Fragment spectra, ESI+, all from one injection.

Spectrum(title="S1", prec_mz=174.1277, charge="1+", mz=[174.1278, 146.0599, 142.1227, 117.0699, 115.0543, 114.1278, 100.0757, 91.0543], ab=[100, 1, 1, 33, 1, 3, 3, 1], ann=["precursor", "", "", "C9H9+ (C3H7N lost)", "", "", "", ""])
Annotation: The ion is C12H16N+. RT 3.3 min.

Spectrum(title="S2", prec_mz=298.1496, charge="1+", mz=[281.1227, 235.1173, 223.1177, 161.0809, 117.0546, 103.0753, 103.0390], ab=[4, 5, 9, 5, 100, 20, 15], ann=["C11H21O8+ (NH3 lost)", "C10H19O6+ (CH5NO2 lost)", "C9H19O6+ (C2H5NO2 lost)", "C7H13O4+", "C5H9O3+", "C5H11O2+", "C4H7O3+"])
Annotation: The ion is C11H24NO8+. Likely class: Carboxylic acids and derivatives. RT 3.4 min.

Spectrum(title="S3", prec_mz=229.1072, charge="1+", mz=[215.0913, 211.0965, 197.0808, 193.0859, 183.1018, 179.0703, 169.0860, 165.0911, 161.0598, 151.0754, 135.0804, 133.0648, 123.0804, 109.0648, 105.0699, 95.0855, 95.0491, 93.0699, 91.0542, 79.0544], ab=[5, 12, 19, 12, 3, 26, 19, 43, 25, 92, 11, 52, 25, 5, 100, 4, 3, 4, 5, 6], ann=["C10H15O5+ (CH2 lost)", "C11H15O4+ (H2O lost)", "C10H13O4+ (CH4O lost)", "C11H13O3+ (2 H2O lost)", "", "C10H11O3+ (CH6O2 lost)", "C9H13O3+ (C2H4O2 lost)", "C10H13O2+ (CH2O2 + H2O lost)", "C10H9O2+ (CH8O3 lost)", "C9H11O2+ (C2H6O3 lost)", "C9H11O+ (C2H6O4 lost)", "C9H9O+ (C2H8O4 lost)", "C8H11O+", "C7H9O+", "C8H9+", "", "", "", "C7H7+", "C6H7+"])
Annotation: The ion is C11H17O5+. RT 3.6 min.

Spectrum(title="S4", prec_mz=299.1964, charge="1+", mz=[299.1967, 281.1860, 264.1595, 184.1332, 167.1067, 166.1227, 149.0962, 148.1120, 137.0961, 131.0855, 126.0550, 123.1167, 121.1012, 121.0648, 116.0706, 109.1012, 107.0855, 98.0601, 95.0855, 93.0699, 81.0701, 79.0544], ab=[100, 10, 15, 3, 12, 8, 40, 7, 6, 6, 4, 3, 13, 12, 12, 4, 5, 20, 6, 8, 9, 3], ann=["precursor", "C15H25N2O3+ (H2O lost)", "C15H22NO3+ (H2O + NH3 lost)", "C10H18NO2+", "C10H15O2+", "C10H16NO+", "C10H13O+", "C10H14N+", "C9H13O+", "C10H11+", "C6H8NO2+", "C9H15+", "C9H13+", "C8H9O+", "C5H10NO2+", "C8H13+", "C8H11+", "C5H8NO+", "C7H11+", "C7H9+", "C6H9+", "C6H7+"])
Annotation: Best ion formula, uncertain: C15H27N2O4+. This ion alone may not settle the call. RT 3.7 min.

Spectrum(title="S5", prec_mz=317.2910, charge="1+", mz=[317.2912, 300.2644, 300.1129, 299.2808, 285.1229, 282.1039, 257.1294, 213.1963, 200.0377, 170.1541, 148.1444, 132.1019, 131.1180, 105.1024, 88.0758, 87.0918, 84.0810], ab=[72, 8, 3, 63, 5, 4, 7, 43, 4, 94, 4, 3, 100, 7, 24, 4, 4], ann=["precursor", "C16H34N3O2+ (NH3 lost)", "", "C16H35N4O+ (H2O lost)", "", "", "", "C12H25N2O+", "", "C10H20NO+", "", "", "C6H15N2O+", "C4H13N2O+", "C4H10NO+", "", ""])
Annotation: C16H37N4O2+; most likely C16H36N4O2 as [M+H]+. No structure assigned. RT 3.7 min.

Spectrum(title="S6", prec_mz=281.2587, charge="1+", mz=[281.2588, 264.1229, 263.1379, 249.1240, 236.1280, 224.2009, 221.1301, 180.1019, 166.1591, 137.1325, 127.1230, 125.1073, 120.0808, 98.0965, 95.0855, 84.0809, 81.0700, 79.0545], ab=[100, 4, 3, 3, 2, 2, 2, 11, 2, 10, 19, 7, 7, 22, 10, 63, 35, 2], ann=["precursor", "", "", "", "", "", "", "", "", "C10H17+", "C7H15N2+", "C7H13N2+", "C8H10N+", "C6H12N+", "C7H11+", "C5H10N+", "C6H9+", ""])
Annotation: The ion is C17H33N2O+. RT 3.7 min.

Spectrum(title="S7", prec_mz=208.1332, charge="1+", mz=[208.1328, 191.1067, 190.0860, 159.0806, 131.0856, 117.0699, 91.0542], ab=[20, 24, 3, 46, 6, 100, 9], ann=["precursor", "C12H15O2+ (NH3 lost)", "", "C11H11O+ (CH7NO lost)", "C10H11+ (C2H7NO2 lost)", "C9H9+ (C3H9NO2 lost)", "C7H7+"])
Annotation: The ion is C12H18NO2+. RT 3.8 min.

Spectrum(title="S8", prec_mz=320.2431, charge="1+", mz=[320.2435, 302.2329, 285.1322, 285.0966, 284.2223, 267.1231, 266.2115, 239.0912, 199.1483, 175.1482, 135.1168, 135.0805, 133.1012, 121.1012, 119.0856, 109.1012, 107.0856, 95.0856, 93.0700, 91.0542, 81.0701, 79.0545], ab=[74, 100, 4, 6, 20, 5, 6, 5, 4, 8, 5, 6, 9, 10, 7, 5, 9, 12, 12, 5, 11, 6], ann=["precursor", "C16H32NO4+ (H2O lost)", "", "", "C16H30NO3+ (2 H2O lost)", "", "C16H28NO2+ (3 H2O lost)", "", "", "C13H19+", "C10H15+", "C9H11O+", "C10H13+", "C9H13+", "C9H11+", "C8H13+", "C8H11+", "C7H11+", "C7H9+", "C7H7+", "C6H9+", "C6H7+"])
Annotation: C16H34NO5+; most likely C16H33NO5 as [M+H]+. No structure assigned. RT 3.8 min.

Spectrum(title="S9", prec_mz=385.2697, charge="1+", mz=[385.2692, 368.1358, 367.2596, 367.1390, 350.1654, 350.1276, 349.2487, 349.1310, 332.1191, 322.1321, 304.1227, 303.1233, 202.1440, 201.0909, 184.1336, 166.1230, 149.0963, 148.1121, 142.1225, 121.1012, 93.0700, 81.0701], ab=[18, 27, 100, 10, 8, 27, 14, 8, 11, 11, 9, 10, 20, 8, 11, 14, 15, 12, 9, 21, 11, 12], ann=["precursor", "", "C20H35N2O4+ (H2O lost)", "", "", "", "C20H33N2O3+ (2 H2O lost)", "", "", "", "", "", "C10H20NO3+", "C13H13O2+", "C10H18NO2+", "C10H16NO+", "C10H13O+", "C10H14N+", "C8H16NO+", "C9H13+", "C7H9+", "C6H9+"])
Annotation: Best ion formula, uncertain: C20H37N2O5+. RT 4.0 min.

Spectrum(title="S10", prec_mz=245.1859, charge="1+", mz=[245.1864, 195.0653, 185.1650, 167.0704, 149.0598, 146.1176, 86.0966], ab=[10, 4, 5, 4, 3, 100, 39], ann=["precursor", "", "C10H21N2O+ (C2H4O2 lost)", "", "", "C7H16NO2+ (C5H9NO lost)", "C5H12N+"])
Annotation: C12H25N2O3+; most likely C12H24N2O3 as [M+H]+. No structure assigned. Likely class: Carboxylic acids and derivatives. RT 4.0 min.
Candidates for C12H24N2O3 [M+H]+, with the chance of each: COC(=O)C(CC(C)C)NC(=O)C(N)C(C)C 0.12; not listed 0.88

Spectrum(title="S11", prec_mz=226.1437, charge="1+", mz=[226.1434, 208.1333, 166.1227, 166.0857, 158.1539, 149.0962, 148.1120, 131.0855, 121.1012, 107.0855, 93.0699, 91.0542, 90.0914, 79.0544], ab=[61, 64, 100, 3, 7, 20, 8, 14, 31, 5, 16, 3, 9, 6], ann=["precursor", "C12H18NO2+ (H2O lost)", "C10H16NO+ (C2H4O2 lost)", "", "", "C10H13O+ (C2H7NO2 lost)", "C10H14N+ (C2H6O3 lost)", "C10H11+ (C2H9NO3 lost)", "C9H13+", "C8H11+", "C7H9+", "", "C4H12NO+", "C6H7+"])
Annotation: The ion is C12H20NO3+. RT 4.5 min.

Spectrum(title="S12", prec_mz=185.0807, charge="1+", mz=[185.0809, 167.0703, 153.0546, 139.0753, 135.0440, 125.0597, 111.0805, 109.0648, 107.0492, 97.0648, 81.0700, 79.0544], ab=[8, 11, 68, 7, 5, 8, 3, 100, 5, 4, 22, 11], ann=["precursor", "C9H11O3+ (H2O lost)", "C8H9O3+ (CH4O lost)", "C8H11O2+ (CH2O2 lost)", "C8H7O2+ (CH6O2 lost)", "C7H9O2+ (C2H4O2 lost)", "", "C7H9O+ (C2H4O3 lost)", "C7H7O+ (C2H6O3 lost)", "", "C6H9+", "C6H7+"])
Annotation: The ion is C9H13O4+. RT 5.0 min.

Spectrum(title="S13", prec_mz=288.1441, charge="1+", mz=[271.1176, 253.1071, 239.0912, 235.0965, 225.1124, 217.0859, 211.0964, 209.1171, 207.1016, 193.0859, 191.1066, 189.0909, 165.0910, 163.1117, 153.0910, 149.0961, 145.1012, 131.0855, 121.1012], ab=[58, 52, 3, 32, 4, 3, 26, 12, 15, 8, 100, 11, 62, 7, 8, 16, 8, 8, 4], ann=["C13H19O6+ (NH3 lost)", "C13H17O5+ (H2O + NH3 lost)", "", "C13H15O4+ (2 H2O + NH3 lost)", "", "", "C11H15O4+ (C2H7NO2 lost)", "C12H17O3+ (CH5NO3 lost)", "C12H15O3+ (CH7NO3 lost)", "C11H13O3+ (C2H9NO3 lost)", "C12H15O2+ (CH7NO4 lost)", "C12H13O2+ (CH9NO4 lost)", "C10H13O2+", "C11H15O+", "C9H13O2+", "C10H13O+", "C11H13+", "C10H11+", ""])
Annotation: C13H22NO6+; most likely C13H18O6 as [M+NH4]+. No structure assigned. RT 5.3 min.

Spectrum(title="S14", prec_mz=195.0651, charge="1+", mz=[195.0652, 177.1275, 177.0911, 163.0753, 153.0912, 153.0546, 149.0963, 149.0235, 137.0597, 135.1169, 135.0804, 135.0441, 123.0442, 121.1012, 121.0649, 117.0698, 109.0649, 107.0856, 95.0493, 93.0700, 91.0543, 79.0545], ab=[21, 3, 13, 10, 6, 8, 15, 28, 15, 5, 25, 100, 7, 9, 7, 4, 4, 16, 4, 8, 4, 7], ann=["precursor", "", "", "", "", "C8H9O3+ (C2H2O lost)", "", "C8H5O3+ (C2H6O lost)", "C8H9O2+ (C2H2O2 lost)", "", "", "C8H7O2+ (C2H4O2 lost)", "C7H7O2+ (C3H4O2 lost)", "", "C8H9O+ (C2H2O3 lost)", "", "", "C8H11+ (C2O4 lost)", "", "C7H9+", "C7H7+", "C6H7+"])
Annotation: C10H11O4+; most likely C10H10O4 as [M+H]+. No structure assigned. RT 5.8 min.
Candidates for C10H10O4 [M+H]+, with the chance of each: Piperonyl acetate, CC(=O)OCc1ccc2c(c1)OCO2 0.47; not listed 0.53

Spectrum(title="S15", prec_mz=271.1540, charge="1+", mz=[271.1543, 239.1279, 239.0914, 221.1173, 207.1016, 197.1173, 193.0860, 189.0911, 179.1066, 179.0706, 165.0912, 161.0962, 161.0598, 151.0755, 147.0805, 137.0962, 133.1013, 123.0805, 121.1013, 119.0856, 105.0700, 97.0649], ab=[24, 11, 8, 23, 25, 81, 12, 12, 17, 10, 100, 17, 8, 7, 16, 27, 12, 11, 7, 23, 8, 7], ann=["precursor", "C13H19O4+ (CH4O lost)", "", "C13H17O3+ (CH6O2 lost)", "C12H15O3+ (C2H8O2 lost)", "C11H17O3+ (C3H6O2 lost)", "C11H13O3+ (C3H10O2 lost)", "C12H13O2+ (C2H10O3 lost)", "C11H15O2+ (C3H8O3 lost)", "", "C10H13O2+", "C11H13O+", "", "C9H11O2+", "C10H11O+", "C9H13O+", "C10H13+", "C8H11O+", "C9H13+", "C9H11+", "C8H9+", "C6H9O+"])
Annotation: C14H23O5+; most likely C14H22O5 as [M+H]+. No structure assigned. RT 5.9 min.

Spectrum(title="S16", prec_mz=360.3472, charge="1+", mz=[360.3473, 342.3367, 325.1650, 325.1279, 324.3262, 311.1124, 306.3155, 297.1332, 294.3155, 293.1021, 283.1177, 279.1229, 265.1072, 247.0966, 237.1119, 233.0811, 219.1017, 205.0859, 109.1012, 95.0855, 83.0857, 81.0701], ab=[72, 60, 8, 19, 100, 11, 6, 7, 12, 8, 6, 6, 12, 8, 7, 7, 7, 7, 13, 18, 7, 15], ann=["precursor", "C21H44NO2+ (H2O lost)", "", "", "C21H42NO+ (2 H2O lost)", "", "C21H40N+ (3 H2O lost)", "", "C20H40N+ (CH6O3 lost)", "", "", "", "", "", "", "", "", "", "C8H13+", "C7H11+", "C6H11+", "C6H9+"])
Annotation: C21H46NO3+; most likely C21H45NO3 as [M+H]+. No structure assigned. RT 6.1 min.

Spectrum(title="S17", prec_mz=263.2481, charge="1+", mz=[263.2482, 245.1173, 217.1225, 206.1905, 203.1062, 151.0755, 127.1230, 125.1073, 98.0965, 95.0855, 84.0809, 81.0701], ab=[100, 3, 6, 3, 4, 3, 17, 10, 30, 14, 88, 33], ann=["precursor", "", "", "", "", "", "C7H15N2+", "C7H13N2+", "C6H12N+", "C7H11+", "C5H10N+", "C6H9+"])
Annotation: The ion is C17H31N2+. RT 6.2 min.

Spectrum(title="S18", prec_mz=190.1225, charge="1+", mz=[190.1226, 173.0962, 155.0856, 145.1012, 131.0856, 129.0700, 117.0697, 116.0707, 112.0756, 105.0699, 98.0601, 95.0852, 91.0543, 86.0601], ab=[100, 6, 5, 7, 12, 4, 1, 4, 1, 2, 5, 1, 24, 1], ann=["precursor", "C12H13O+ (NH3 lost)", "C12H11+ (H2O + NH3 lost)", "C11H13+ (CH3NO lost)", "C10H11+ (C2H5NO lost)", "C10H9+ (C2H7NO lost)", "", "", "", "C8H9+ (C4H7NO lost)", "C5H8NO+ (C7H8 lost)", "", "C7H7+ (C5H9NO lost)", ""])
Annotation: C12H16NO+; most likely C12H15NO as [M+H]+. No structure assigned. RT 6.4 min.

Spectrum(title="S19", prec_mz=290.2113, charge="1+", mz=[290.2115, 272.2008, 255.1743, 237.1638, 181.1011, 171.1167, 157.1012, 155.0854, 147.0804, 145.1012, 143.0855, 141.0698, 131.0855, 129.0699, 123.1168, 117.0699, 109.1012, 107.0855, 105.0699, 95.0855, 91.0542, 81.0700], ab=[100, 30, 18, 37, 20, 5, 9, 6, 9, 14, 22, 12, 86, 21, 11, 77, 16, 7, 18, 15, 78, 16], ann=["precursor", "C18H26NO+ (H2O lost)", "C18H23O+ (H2O + NH3 lost)", "C18H21+ (2 H2O + NH3 lost)", "", "C13H15+", "C12H13+", "C12H11+", "C10H11O+", "C11H13+", "C11H11+", "C11H9+", "C10H11+", "C10H9+", "C9H15+", "C9H9+", "C8H13+", "C8H11+", "C8H9+", "C7H11+", "C7H7+", "C6H9+"])
Annotation: The ion is C18H28NO2+. RT 6.5 min.

Spectrum(title="S20", prec_mz=223.0966, charge="1+", mz=[223.0966, 205.1220, 205.0861, 195.1017, 181.0859, 177.0911, 167.0704, 167.0340, 163.1118, 163.0755, 159.0805, 153.0911, 149.0962, 149.0599, 135.0805, 131.0855, 123.0805, 121.1012, 107.0856, 101.0234, 93.0700, 85.0286], ab=[100, 12, 21, 16, 12, 49, 12, 18, 16, 19, 18, 22, 43, 16, 28, 14, 25, 17, 21, 18, 11, 11], ann=["precursor", "", "C12H13O3+ (H2O lost)", "C11H15O3+ (CO lost)", "C10H13O3+ (C2H2O lost)", "C11H13O2+ (CH2O2 lost)", "C9H11O3+ (C3H4O lost)", "C8H7O4+ (C4H8 lost)", "", "C10H11O2+ (C2H4O2 lost)", "C11H11O+ (CH2O2 + H2O lost)", "C9H13O2+ (C3H2O2 lost)", "C10H13O+ (C2H2O3 lost)", "C9H9O2+ (C3H6O2 lost)", "C9H11O+ (C3H4O3 lost)", "C10H11+ (C2H4O4 lost)", "C8H11O+", "C9H13+", "C8H11+", "C4H5O3+", "C7H9+", "C4H5O2+"])
Annotation: The ion is C12H15O4+. RT 6.7 min.

Spectrum(title="S21", prec_mz=190.1226, charge="1+", mz=[190.1226, 173.0961, 172.1117, 155.0855, 145.1013, 131.0856, 129.0699, 112.0756, 106.0652, 98.0601, 91.0543, 86.0602], ab=[100, 8, 1, 6, 7, 14, 5, 1, 1, 5, 28, 1], ann=["precursor", "C12H13O+ (NH3 lost)", "", "C12H11+ (H2O + NH3 lost)", "C11H13+ (CH3NO lost)", "C10H11+ (C2H5NO lost)", "C10H9+ (C2H7NO lost)", "", "", "C5H8NO+ (C7H8 lost)", "C7H7+ (C5H9NO lost)", ""])
Annotation: C12H16NO+; most likely C12H15NO as [M+H]+. No structure assigned. RT 6.8 min.

Spectrum(title="S22", prec_mz=312.1956, charge="1+", mz=[295.1537, 277.1434, 263.1277, 259.1327, 256.1906, 253.1595, 249.1486, 245.1171, 235.1287, 231.1382, 221.1173, 217.1221, 203.1063, 157.1013, 153.0909, 151.0753, 145.1012, 143.0855, 125.0961, 121.0648, 109.0649, 107.0856], ab=[100, 79, 57, 23, 39, 32, 38, 34, 27, 28, 24, 41, 34, 25, 23, 27, 32, 100, 25, 28, 23, 31], ann=["", "", "", "", "", "C18H21O+ (C2H5NO lost)", "", "", "", "C15H19O2+ (C5H7N lost)", "", "C14H17O2+ (C6H9N lost)", "C13H15O2+", "C12H13+", "C9H13O2+", "C9H11O2+", "C11H13+", "C11H11+", "C8H13O+", "C8H9O+", "C7H9O+", "C8H11+"])
Annotation: The ion is C20H26NO2+. This ion alone may not settle the call. RT 7.1 min.

Spectrum(title="S23", prec_mz=397.2372, charge="1+", mz=[397.2381, 379.2267, 241.1225, 217.1224, 199.1116, 189.1272, 177.0910, 173.0963, 171.1169, 165.0912, 161.0962, 159.0806, 151.0755, 147.0804, 145.1012, 143.0856, 133.1012, 131.0856, 121.1012, 119.0855, 105.0699, 93.0699], ab=[100, 5, 5, 8, 10, 6, 7, 5, 18, 8, 6, 9, 13, 6, 9, 6, 6, 7, 6, 8, 6, 5], ann=["precursor", "C25H31O3+ (H2O lost)", "C16H17O2+", "C14H17O2+", "C14H15O+", "C13H17O+", "C11H13O2+", "C12H13O+", "C13H15+", "C10H13O2+", "C11H13O+", "C11H11O+", "C9H11O2+", "C10H11O+", "C11H13+", "C11H11+", "C10H13+", "C10H11+", "C9H13+", "C9H11+", "C8H9+", "C7H9+"])
Annotation: The ion is C25H33O4+. Likely class: Prenol lipids. RT 7.1 min.

Spectrum(title="S24", prec_mz=317.1595, charge="1+", mz=[299.1640, 271.1675, 253.1070, 239.0907, 225.1120, 221.0810, 211.0961, 207.1014, 193.0860, 179.0703, 177.0911, 175.0755, 165.0911, 151.0754, 149.0962, 147.0805, 135.0804, 133.0650, 123.0805, 119.0855, 107.0854, 105.0699], ab=[5, 4, 100, 18, 73, 30, 3, 9, 27, 78, 4, 7, 9, 16, 9, 9, 6, 4, 5, 6, 3, 9], ann=["", "", "C13H17O5+ (C2H8O2 lost)", "C12H15O5+ (C3H10O2 lost)", "C12H17O4+ (C3H8O3 lost)", "C12H13O4+ (C3H12O3 lost)", "", "C12H15O3+", "", "", "", "", "C10H13O2+", "C9H11O2+", "C10H13O+", "C10H11O+", "C9H11O+", "", "C8H11O+", "C9H11+", "", "C8H9+"])
Annotation: C15H25O7+; most likely C15H24O7 as [M+H]+. No structure assigned. RT 7.1 min.

Spectrum(title="S25", prec_mz=332.1704, charge="1+", mz=[315.1434, 297.1341, 283.1177, 265.1071, 255.1224, 251.0913, 237.1121, 233.0809, 223.0966, 207.1017, 205.0860, 195.1015, 191.0704, 183.1014, 181.0495, 177.0910, 167.0338, 161.0962, 149.0961, 133.1011, 119.0856, 107.0856], ab=[9, 6, 100, 56, 9, 48, 47, 47, 35, 6, 21, 23, 5, 7, 14, 19, 9, 8, 20, 6, 8, 7], ann=["C15H23O7+ (NH3 lost)", "C15H21O6+ (H2O + NH3 lost)", "C14H19O6+ (CH7NO lost)", "C14H17O5+ (CH9NO2 lost)", "C13H19O5+ (C2H7NO2 lost)", "C13H15O5+ (C2H11NO2 lost)", "C13H17O4+ (C2H9NO3 lost)", "C13H13O4+ (C2H13NO3 lost)", "C12H15O4+", "C12H15O3+", "C12H13O3+", "C11H15O3+", "", "C10H15O3+", "C9H9O4+", "C11H13O2+", "C8H7O4+", "C11H13O+", "C10H13O+", "C10H13+", "C9H11+", "C8H11+"])
Annotation: C15H26NO7+; most likely C15H22O7 as [M+NH4]+. No structure assigned. RT 7.2 min.

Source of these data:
Source given for the study: Ocean Environmental Samples
Instrument: Q Exactive
Method: Q Exactive LC-MS
Data set: 220420 PlumesBlooms EnvMetabOrbi
Tags: Ocean
MassIVE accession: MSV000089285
